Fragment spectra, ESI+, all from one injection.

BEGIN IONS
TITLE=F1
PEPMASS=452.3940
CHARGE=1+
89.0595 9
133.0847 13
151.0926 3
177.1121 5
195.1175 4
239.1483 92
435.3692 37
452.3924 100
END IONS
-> Likely formula C24H50O6 ([M+NH4]+, ion C24H54NO6+). Class: Organooxygen compounds. (p = 0.98). It comes off at 2.5 min.
Annotated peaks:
- m/z 239.1483 C10H23O6+
- m/z 435.3692 C24H51O6+ loss of NH3
- m/z 452.3924 C24H54NO6+ precursor
Ranked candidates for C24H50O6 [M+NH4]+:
- CCCCCCCCCCCCCCOCCOCCOCCOCCOCCO (0.43)
- CCCCCCCCCCCCC(C)OCCOCCOCCOCCOCCO (in silico) (0.05)
- none of these (0.52)

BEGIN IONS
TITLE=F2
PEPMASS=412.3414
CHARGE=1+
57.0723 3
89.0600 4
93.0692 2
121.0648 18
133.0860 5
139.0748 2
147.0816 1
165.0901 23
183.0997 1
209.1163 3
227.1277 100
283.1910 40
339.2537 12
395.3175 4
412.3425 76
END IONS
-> The ion is C24H46NO4+. (p = 1.00). It comes off at 2.5 min.
Annotated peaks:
- m/z 121.0648 C8H9O+
- m/z 165.0901 C10H13O2+
- m/z 227.1277 C12H19O4+ loss of C12H27N
- m/z 283.1910 C16H27O4+ loss of C8H19N
- m/z 339.2537 C20H35O4+ loss of C4H11N
- m/z 412.3425 C24H46NO4+ precursor

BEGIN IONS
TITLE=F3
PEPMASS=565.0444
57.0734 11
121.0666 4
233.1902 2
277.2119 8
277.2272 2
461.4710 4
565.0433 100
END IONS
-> Unknown. It comes off at 2.8 min.

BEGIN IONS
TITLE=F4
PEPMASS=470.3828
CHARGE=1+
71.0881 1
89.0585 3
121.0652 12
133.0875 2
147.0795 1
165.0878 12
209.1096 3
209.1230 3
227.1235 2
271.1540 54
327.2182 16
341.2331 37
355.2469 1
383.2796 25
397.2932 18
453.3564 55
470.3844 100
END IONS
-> Ion formula probably C27H52NO5+. (p = 0.66). It comes off at 2.8 min.
Annotated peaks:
- m/z 121.0652 C8H9O+
- m/z 271.1540 C14H23O5+ loss of C13H29N
- m/z 327.2182 C18H31O5+ loss of C9H21N
- m/z 341.2331 C19H33O5+ loss of C8H19N
- m/z 383.2796 C22H39O5+ loss of C5H13N
- m/z 397.2932 C23H41O5+ loss of C4H11N
- m/z 453.3564 C27H49O5+ loss of NH3
- m/z 470.3844 C27H52NO5+ precursor

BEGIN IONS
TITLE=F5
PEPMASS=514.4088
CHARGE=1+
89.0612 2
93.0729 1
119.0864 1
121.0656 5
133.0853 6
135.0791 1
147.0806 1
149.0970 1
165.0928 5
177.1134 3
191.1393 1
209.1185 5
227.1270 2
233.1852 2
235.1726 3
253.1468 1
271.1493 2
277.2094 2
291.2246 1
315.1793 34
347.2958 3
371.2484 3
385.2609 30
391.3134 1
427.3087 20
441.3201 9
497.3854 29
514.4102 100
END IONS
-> Likely formula C29H52O6 ([M+NH4]+, ion C29H56NO6+). (p = 0.87). It comes off at 2.7 min.
Annotated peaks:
- m/z 121.0656 C8H9O+
- m/z 209.1185 C12H17O3+
- m/z 227.1270 C12H19O4+
- m/z 315.1793 C16H27O6+ loss of C13H29N
- m/z 385.2609 C21H37O6+ loss of C8H19N
- m/z 427.3087 C24H43O6+ loss of C5H13N
- m/z 441.3201 C25H45O6+ loss of C4H11N
- m/z 497.3854 C29H53O6+ loss of NH3
- m/z 514.4102 C29H56NO6+ precursor

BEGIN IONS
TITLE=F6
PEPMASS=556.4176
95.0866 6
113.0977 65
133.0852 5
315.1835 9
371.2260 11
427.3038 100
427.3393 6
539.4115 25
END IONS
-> Not annotated. It comes off at 2.6 min.

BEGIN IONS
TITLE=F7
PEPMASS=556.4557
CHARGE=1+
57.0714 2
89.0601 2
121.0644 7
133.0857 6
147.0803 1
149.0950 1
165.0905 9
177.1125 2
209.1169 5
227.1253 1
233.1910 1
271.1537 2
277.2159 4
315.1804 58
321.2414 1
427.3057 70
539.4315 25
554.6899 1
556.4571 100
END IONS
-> Likely formula C32H58O6 ([M+NH4]+, ion C32H62NO6+). (p = 0.99). It comes off at 3.6 min.
Annotated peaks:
- m/z 121.0644 C8H9O+
- m/z 165.0905 C10H13O2+
- m/z 209.1169 C12H17O3+
- m/z 277.2159 C18H29O2+
- m/z 315.1804 C16H27O6+
- m/z 427.3057 C24H43O6+ loss of C8H19N
- m/z 539.4315 C32H59O6+ loss of NH3
- m/z 556.4571 C32H62NO6+ precursor
Ranked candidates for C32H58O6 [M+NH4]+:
- CCCCCCCCOCCOCCOCCOCCOCCOc1ccc(C(C)(C)CC(C)(C)C)cc1 (in silico) (0.13)
- CCCCC(CC)COCCOCCOCCOCCOCCOc1ccc(C(C)(C)CC(C)(C)C)cc1 (in silico) (0.06)
- none of these (0.81)

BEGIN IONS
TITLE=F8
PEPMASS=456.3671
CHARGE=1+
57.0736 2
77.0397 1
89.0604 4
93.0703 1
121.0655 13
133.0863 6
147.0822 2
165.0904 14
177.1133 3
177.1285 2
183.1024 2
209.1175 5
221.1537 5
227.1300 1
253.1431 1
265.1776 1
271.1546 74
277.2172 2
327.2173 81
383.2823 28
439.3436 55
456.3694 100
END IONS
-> Likely formula C26H46O5 ([M+NH4]+, ion C26H50NO5+). (p = 0.98). It comes off at 2.3 min.
Annotated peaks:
- m/z 121.0655 C8H9O+
- m/z 165.0904 C10H13O2+
- m/z 209.1175 C12H17O3+
- m/z 221.1537 C14H21O2+
- m/z 271.1546 C14H23O5+ loss of C12H27N
- m/z 327.2173 C18H31O5+ loss of C8H19N
- m/z 383.2823 C22H39O5+ loss of C4H11N
- m/z 439.3436 C26H47O5+ loss of NH3
- m/z 456.3694 C26H50NO5+ precursor

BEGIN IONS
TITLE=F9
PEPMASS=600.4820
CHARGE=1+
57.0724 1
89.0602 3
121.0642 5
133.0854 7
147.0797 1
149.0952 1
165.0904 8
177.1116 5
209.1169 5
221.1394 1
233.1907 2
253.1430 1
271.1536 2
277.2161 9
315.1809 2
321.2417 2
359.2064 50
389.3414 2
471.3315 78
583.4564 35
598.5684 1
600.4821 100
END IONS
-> Likely formula C34H62O7 ([M+NH4]+, ion C34H66NO7+). (p = 0.99). It comes off at 3.5 min.
Annotated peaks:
- m/z 121.0642 C8H9O+
- m/z 165.0904 C10H13O2+
- m/z 209.1169 C12H17O3+
- m/z 277.2161 C18H29O2+
- m/z 359.2064 C18H31O7+
- m/z 471.3315 C26H47O7+ loss of C8H19N
- m/z 583.4564 C34H63O7+ loss of NH3
- m/z 600.4821 C34H66NO7+ precursor
Ranked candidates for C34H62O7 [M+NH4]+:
- CCCCCCCCOCCOCCOCCOCCOCCOCCOc1ccc(C(C)(C)CC(C)(C)C)cc1 (in silico) (0.10)
- CC(C)(C)CC(C)(C)c1ccc(OCCOCCOCCOCCOCCOCCO)c(C(C)(C)CC(C)(C)C)c1 (in silico) (0.09)
- none of these (0.81)

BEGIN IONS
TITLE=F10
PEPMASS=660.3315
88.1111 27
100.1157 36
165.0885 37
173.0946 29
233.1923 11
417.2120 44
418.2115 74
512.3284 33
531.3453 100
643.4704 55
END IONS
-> No confident match or formula. It comes off at 3.3 min.

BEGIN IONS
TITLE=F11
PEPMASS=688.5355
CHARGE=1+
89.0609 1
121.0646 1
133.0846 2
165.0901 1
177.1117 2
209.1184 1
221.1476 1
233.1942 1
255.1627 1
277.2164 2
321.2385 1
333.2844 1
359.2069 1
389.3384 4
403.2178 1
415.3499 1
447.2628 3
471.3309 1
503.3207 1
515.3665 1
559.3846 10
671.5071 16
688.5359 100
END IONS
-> Likely formula C38H70O9 ([M+NH4]+, ion C38H74NO9+). (p = 0.95). It comes off at 3.2 min.
Annotated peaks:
- m/z 121.0646 C8H9O+
- m/z 165.0901 C10H13O2+
- m/z 277.2164 C18H29O2+
- m/z 359.2069 C18H31O7+
- m/z 503.3207 C26H47O9+ loss of C12H27N
- m/z 559.3846 C30H55O9+ loss of C8H19N
- m/z 671.5071 C38H71O9+ loss of NH3
- m/z 688.5359 C38H74NO9+ precursor
Ranked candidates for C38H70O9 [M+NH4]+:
- CC(C)(C)CC(C)(C)c1ccc(OCCOCCOCCOCCOCCOCCOCCOCCO)c(C(C)(C)CC(C)(C)C)c1 (in silico) (0.20)
- none of these (0.80)

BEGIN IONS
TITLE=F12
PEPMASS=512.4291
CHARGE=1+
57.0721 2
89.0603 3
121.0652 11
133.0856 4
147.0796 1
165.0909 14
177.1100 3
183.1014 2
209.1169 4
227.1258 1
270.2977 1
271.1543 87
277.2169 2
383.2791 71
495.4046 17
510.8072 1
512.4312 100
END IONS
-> Likely formula C30H54O5 ([M+NH4]+, ion C30H58NO5+). (p = 0.99). It comes off at 3.8 min.
Annotated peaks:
- m/z 121.0652 C8H9O+
- m/z 165.0909 C10H13O2+
- m/z 209.1169 C12H17O3+
- m/z 271.1543 C14H23O5+
- m/z 383.2791 C22H39O5+ loss of C8H19N
- m/z 495.4046 C30H55O5+ loss of NH3
- m/z 512.4312 C30H58NO5+ precursor
Ranked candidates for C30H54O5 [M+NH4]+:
- CCCCCCCCOCCOCCOCCOCCOc1ccc(C(C)(C)CC(C)(C)C)cc1 (in silico) (0.13)
- none of these (0.87)

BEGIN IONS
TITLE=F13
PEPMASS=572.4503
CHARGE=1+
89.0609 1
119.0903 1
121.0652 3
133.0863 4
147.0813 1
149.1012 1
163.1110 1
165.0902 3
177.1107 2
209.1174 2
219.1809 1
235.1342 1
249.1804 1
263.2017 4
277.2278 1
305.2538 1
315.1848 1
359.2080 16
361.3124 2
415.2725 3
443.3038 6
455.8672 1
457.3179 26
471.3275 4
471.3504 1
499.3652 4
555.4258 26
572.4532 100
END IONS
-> Likely formula C32H58O7 ([M+NH4]+, ion C32H62NO7+). (p = 0.97). It comes off at 3.0 min.
Annotated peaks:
- m/z 121.0652 C8H9O+
- m/z 165.0902 C10H13O2+
- m/z 209.1174 C12H17O3+
- m/z 263.2017 C17H27O2+
- m/z 359.2080 C18H31O7+
- m/z 415.2725 C22H39O7+ loss of C10H23N
- m/z 443.3038 C24H43O7+ loss of C8H19N
- m/z 457.3179 C25H45O7+ loss of C7H17N
- m/z 499.3652 C28H51O7+ loss of C4H11N
- m/z 555.4258 C32H59O7+ loss of NH3
- m/z 572.4532 C32H62NO7+ precursor
Ranked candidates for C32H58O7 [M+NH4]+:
- CCCCCCOCCOCCOCCOCCOCCOCCOc1ccc(C(C)(C)CC(C)(C)C)cc1 (in silico) (0.18)
- none of these (0.82)

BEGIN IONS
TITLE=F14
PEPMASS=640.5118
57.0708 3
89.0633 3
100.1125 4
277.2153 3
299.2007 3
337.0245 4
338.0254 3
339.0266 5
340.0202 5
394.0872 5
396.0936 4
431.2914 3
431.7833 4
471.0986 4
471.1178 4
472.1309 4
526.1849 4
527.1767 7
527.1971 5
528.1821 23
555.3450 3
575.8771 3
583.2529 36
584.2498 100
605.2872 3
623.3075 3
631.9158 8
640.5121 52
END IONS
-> No confident match or formula. It comes off at 2.7 min.

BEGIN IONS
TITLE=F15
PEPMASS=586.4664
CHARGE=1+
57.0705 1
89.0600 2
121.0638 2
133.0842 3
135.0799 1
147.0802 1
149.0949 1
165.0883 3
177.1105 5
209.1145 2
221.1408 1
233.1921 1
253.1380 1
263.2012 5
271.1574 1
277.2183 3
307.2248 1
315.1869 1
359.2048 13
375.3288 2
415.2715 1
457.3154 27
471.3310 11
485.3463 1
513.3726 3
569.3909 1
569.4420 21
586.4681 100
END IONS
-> Likely formula C33H60O7 ([M+NH4]+, ion C33H64NO7+). (p = 0.98). It comes off at 3.3 min.
Annotated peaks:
- m/z 121.0638 C8H9O+
- m/z 263.2012 C17H27O2+
- m/z 277.2183 C18H29O2+
- m/z 359.2048 C18H31O7+
- m/z 415.2715 C22H39O7+ loss of C11H25N
- m/z 457.3154 C25H45O7+ loss of C8H19N
- m/z 471.3310 C26H47O7+ loss of C7H17N
- m/z 569.4420 C33H61O7+ loss of NH3
- m/z 586.4681 C33H64NO7+ precursor

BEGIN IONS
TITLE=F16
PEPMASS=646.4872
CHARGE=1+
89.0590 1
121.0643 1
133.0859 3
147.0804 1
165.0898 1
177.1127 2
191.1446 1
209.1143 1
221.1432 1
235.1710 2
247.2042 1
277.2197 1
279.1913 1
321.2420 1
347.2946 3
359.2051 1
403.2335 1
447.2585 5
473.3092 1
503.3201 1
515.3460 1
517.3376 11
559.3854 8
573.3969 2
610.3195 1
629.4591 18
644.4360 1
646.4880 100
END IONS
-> Likely formula C35H64O9 ([M+NH4]+, ion C35H68NO9+). (p = 0.99). It comes off at 2.5 min.
Annotated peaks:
- m/z 121.0643 C8H9O+
- m/z 147.0804 C10H11O+
- m/z 235.1710 C15H23O2+
- m/z 321.2420 C20H33O3+
- m/z 347.2946 C23H39O2+
- m/z 359.2051 C18H31O7+
- m/z 403.2335 C20H35O8+
- m/z 447.2585 C22H39O9+ loss of C13H29N
- m/z 503.3201 C26H47O9+ loss of C9H21N
- m/z 517.3376 C27H49O9+ loss of C8H19N
- m/z 559.3854 C30H55O9+ loss of C5H13N
- m/z 573.3969 C31H57O9+ loss of C4H11N
- m/z 629.4591 C35H65O9+ loss of NH3
- m/z 646.4880 C35H68NO9+ precursor

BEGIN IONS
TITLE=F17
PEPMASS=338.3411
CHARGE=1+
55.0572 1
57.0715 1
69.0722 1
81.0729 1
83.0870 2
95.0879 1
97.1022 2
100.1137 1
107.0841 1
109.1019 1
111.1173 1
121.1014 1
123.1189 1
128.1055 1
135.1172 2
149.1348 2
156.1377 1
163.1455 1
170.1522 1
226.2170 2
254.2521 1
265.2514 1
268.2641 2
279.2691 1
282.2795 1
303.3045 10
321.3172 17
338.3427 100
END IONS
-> The ion is C22H44NO+. (p = 1.00). It comes off at 4.4 min.
Annotated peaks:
- m/z 97.1022 C7H13+
- m/z 109.1019 C8H13+
- m/z 111.1173 C8H15+
- m/z 121.1014 C9H13+
- m/z 135.1172 C10H15+
- m/z 156.1377 C9H18NO+ loss of C13H26
- m/z 226.2170 C14H28NO+ loss of C8H16
- m/z 265.2514 C18H33O+ loss of C4H11N
- m/z 268.2641 C17H34NO+ loss of C5H10
- m/z 279.2691 C19H35O+ loss of C3H9N
- m/z 282.2795 C18H36NO+ loss of C4H8
- m/z 303.3045 C22H39+ loss of H2O + NH3
- m/z 321.3172 C22H41O+ loss of NH3
- m/z 338.3427 C22H44NO+ precursor

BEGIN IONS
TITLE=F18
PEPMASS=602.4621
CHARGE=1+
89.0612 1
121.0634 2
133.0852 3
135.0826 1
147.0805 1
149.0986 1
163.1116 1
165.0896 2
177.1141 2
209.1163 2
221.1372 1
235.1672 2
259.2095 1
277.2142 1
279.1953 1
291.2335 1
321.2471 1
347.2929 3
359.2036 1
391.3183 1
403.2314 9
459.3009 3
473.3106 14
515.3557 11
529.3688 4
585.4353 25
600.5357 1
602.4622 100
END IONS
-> Likely formula C33H60O8 ([M+NH4]+, ion C33H64NO8+). (p = 0.94). It comes off at 2.5 min.
Annotated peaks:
- m/z 209.1163 C12H17O3+
- m/z 291.2335 C19H31O2+
- m/z 403.2314 C20H35O8+ loss of C13H29N
- m/z 473.3106 C25H45O8+ loss of C8H19N
- m/z 515.3557 C28H51O8+ loss of C5H13N
- m/z 585.4353 C33H61O8+ loss of NH3
- m/z 602.4622 C33H64NO8+ precursor

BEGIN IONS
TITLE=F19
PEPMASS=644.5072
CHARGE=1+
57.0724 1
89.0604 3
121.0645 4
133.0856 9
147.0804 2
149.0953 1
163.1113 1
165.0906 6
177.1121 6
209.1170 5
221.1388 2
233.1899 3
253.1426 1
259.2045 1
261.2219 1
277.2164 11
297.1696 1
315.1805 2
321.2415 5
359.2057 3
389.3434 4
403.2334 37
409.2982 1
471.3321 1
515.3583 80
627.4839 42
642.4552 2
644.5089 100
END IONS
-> Likely formula C36H66O8 ([M+NH4]+, ion C36H70NO8+). (p = 0.92). It comes off at 3.5 min.
Annotated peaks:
- m/z 121.0645 C8H9O+
- m/z 165.0906 C10H13O2+
- m/z 209.1170 C12H17O3+
- m/z 277.2164 C18H29O2+
- m/z 321.2415 C20H33O3+
- m/z 403.2334 C20H35O8+
- m/z 515.3583 C28H51O8+ loss of C8H19N
- m/z 627.4839 C36H67O8+ loss of NH3
- m/z 644.5089 C36H70NO8+ precursor
Ranked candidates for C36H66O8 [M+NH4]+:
- CC(C)(C)CC(C)(C)c1ccc(OCCOCCOCCOCCOCCOCCOCCO)c(C(C)(C)CC(C)(C)C)c1 (in silico) (0.17)
- CCCCCCCCOCCOCCOCCOCCOCCOCCOCCOc1ccc(C(C)(C)CC(C)(C)C)cc1 (in silico) (0.05)
- none of these (0.78)

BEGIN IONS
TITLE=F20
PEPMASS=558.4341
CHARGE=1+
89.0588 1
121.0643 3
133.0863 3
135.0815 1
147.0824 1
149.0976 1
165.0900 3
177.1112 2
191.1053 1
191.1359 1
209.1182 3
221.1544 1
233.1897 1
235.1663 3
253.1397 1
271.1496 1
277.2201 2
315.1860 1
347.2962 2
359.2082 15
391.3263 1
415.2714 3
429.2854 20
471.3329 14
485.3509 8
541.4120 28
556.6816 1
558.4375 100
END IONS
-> Likely formula C31H56O7 ([M+NH4]+, ion C31H60NO7+). (p = 0.97). It comes off at 2.6 min.
Annotated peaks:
- m/z 121.0643 C8H9O+
- m/z 165.0900 C10H13O2+
- m/z 209.1182 C12H17O3+
- m/z 359.2082 C18H31O7+ loss of C13H29N
- m/z 415.2714 C22H39O7+ loss of C9H21N
- m/z 429.2854 C23H41O7+ loss of C8H19N
- m/z 471.3329 C26H47O7+ loss of C5H13N
- m/z 485.3509 C27H49O7+ loss of C4H11N
- m/z 541.4120 C31H57O7+ loss of NH3
- m/z 558.4375 C31H60NO7+ precursor

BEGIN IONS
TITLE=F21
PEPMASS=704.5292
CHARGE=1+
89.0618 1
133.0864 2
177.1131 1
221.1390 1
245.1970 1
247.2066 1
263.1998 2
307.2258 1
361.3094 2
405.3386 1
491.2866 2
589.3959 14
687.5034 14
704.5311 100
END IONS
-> Likely formula C38H70O10 ([M+NH4]+, ion C38H74NO10+). (p = 0.95). It comes off at 2.8 min.
Annotated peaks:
- m/z 247.2066 C17H27O+
- m/z 263.1998 C17H27O2+
- m/z 307.2258 C19H31O3+
- m/z 361.3094 C24H41O2+
- m/z 491.2866 C24H43O10+
- m/z 589.3959 C31H57O10+ loss of C7H17N
- m/z 687.5034 C38H71O10+ loss of NH3
- m/z 704.5311 C38H74NO10+ precursor

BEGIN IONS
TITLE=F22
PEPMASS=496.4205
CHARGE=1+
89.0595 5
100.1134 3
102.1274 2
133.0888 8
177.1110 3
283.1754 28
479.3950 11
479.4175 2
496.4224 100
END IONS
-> The ion is C26H58NO7+. (p = 0.99). It comes off at 2.5 min.
Annotated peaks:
- m/z 283.1754 C12H27O7+
- m/z 479.3950 C26H55O7+ loss of NH3
- m/z 496.4224 C26H58NO7+ precursor

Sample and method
Source: Rattus norvegicus
Study design: Rats selectively bred for low (LCR) or high (HCR) running capacity were sampled at rest or after 10 minutes of exercise. Mitochondria isolated from gastrocnemius muscle were profiled by lipidomics-style LC-MS. The design compares exercise versus rest and the two lines.
Treatment: 10 minutes exercise
Method: positive mode
Strain: low capacity runner (LCR)
Material: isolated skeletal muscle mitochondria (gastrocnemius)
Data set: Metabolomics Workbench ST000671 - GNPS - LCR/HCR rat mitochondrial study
Keywords: Metabolomics Workbench, ST000671, MS analysis
